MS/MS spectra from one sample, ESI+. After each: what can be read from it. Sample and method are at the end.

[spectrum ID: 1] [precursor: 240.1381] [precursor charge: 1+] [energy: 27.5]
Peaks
mass:79.055 height:58 ion:C6H7+ loss of C10H11NO
mass:107.086 height:52 ion:C8H11+ loss of C8H7NO
mass:146.060 height:155 ion:C9H8NO+ loss of C7H10
mass:170.060 height:85 ion:C11H8NO+ loss of C5H10
mass:171.068 height:177 ion:C11H9NO+•
mass:172.076 height:130 ion:C11H10NO+ loss of C5H8
mass:181.050 height:143
mass:183.068 height:272 ion:C12H9NO+•
mass:184.076 height:368 ion:C12H10NO+ loss of C4H8
mass:185.084 height:395 ion:C12H11NO+•
mass:196.076 height:327 ion:C13H10NO+ loss of C3H8
mass:197.084 height:354 ion:C13H11NO+•
mass:198.091 height:356 ion:C13H12NO+ loss of C3H6
mass:210.091 height:257 ion:C14H12NO+ loss of C2H6
mass:211.099 height:215 ion:C14H13NO+•
mass:212.107 height:57 ion:C14H14NO+ loss of C2H4
mass:225.115 height:69 ion:C15H15NO+•
mass:240.138 height:1000 ion:C16H18NO+ precursor
-> Level 4: C16H17NO | [M+H]+.

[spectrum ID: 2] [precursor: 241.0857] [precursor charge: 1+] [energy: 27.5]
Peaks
mass:79.055 height:96 ion:C6H7+ loss of C9H6O3
mass:149.023 height:141 ion:C8H5O3+ loss of C7H8
mass:152.062 height:102 ion:C12H8+•
mass:157.065 height:158 ion:C11H9O+ loss of C4H4O2
mass:163.039 height:60 ion:C9H7O3+ loss of C6H6
mass:165.070 height:73 ion:C13H9+ loss of C2H4O3
mass:167.086 height:123 ion:C13H11+ loss of C2H2O3
mass:170.073 height:68 ion:C12H10O+•
mass:181.065 height:74 ion:C13H9O+ loss of C2H4O2
mass:185.096 height:249 ion:C13H13O+ loss of C2O2
mass:195.080 height:391 ion:C14H11O+ loss of CH2O2
mass:197.060 height:60 ion:C13H9O2+ loss of C2H4O
mass:198.068 height:216 ion:C13H10O2+•
mass:199.075 height:111 ion:C13H11O2+ loss of C2H2O
mass:213.091 height:441 ion:C14H13O2+ loss of CO
mass:223.075 height:175 ion:C15H11O2+ loss of H2O
mass:226.062 height:131 ion:C14H10O3+•
mass:241.086 height:1000 ion:C15H13O3+ precursor
-> Ion formula C15H13O3+; adduct and structure open.

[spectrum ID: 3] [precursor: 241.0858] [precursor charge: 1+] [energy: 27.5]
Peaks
mass:79.055 height:52 ion:C6H7+ loss of C9H6O3
mass:121.029 height:390 ion:C7H5O2+ loss of C8H8O
mass:143.086 height:47 ion:C11H11+ loss of C4H2O3
mass:149.023 height:96 ion:C8H5O3+ loss of C7H8
mass:152.062 height:94 ion:C12H8+•
mass:167.085 height:90 ion:C13H11+ loss of C2H2O3
mass:169.065 height:54 ion:C12H9O+ loss of C3H4O2
mass:171.080 height:93 ion:C12H11O+ loss of C3H2O2
mass:181.064 height:130 ion:C13H9O+ loss of C2H4O2
mass:185.096 height:59 ion:C13H13O+ loss of C2O2
mass:195.080 height:276 ion:C14H11O+ loss of CH2O2
mass:197.059 height:88 ion:C13H9O2+ loss of C2H4O
mass:198.068 height:88 ion:C13H10O2+•
mass:199.075 height:559 ion:C13H11O2+ loss of C2H2O
mass:213.091 height:127 ion:C14H13O2+ loss of CO
mass:223.075 height:168 ion:C15H11O2+ loss of H2O
mass:226.062 height:124 ion:C14H10O3+•
mass:241.086 height:1000 ion:C15H13O3+ precursor
-> Ion formula C15H13O3+; adduct and structure open.

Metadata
Species named by the depositors: Carya illinoinensis
MS platform: Q Exactive
Project: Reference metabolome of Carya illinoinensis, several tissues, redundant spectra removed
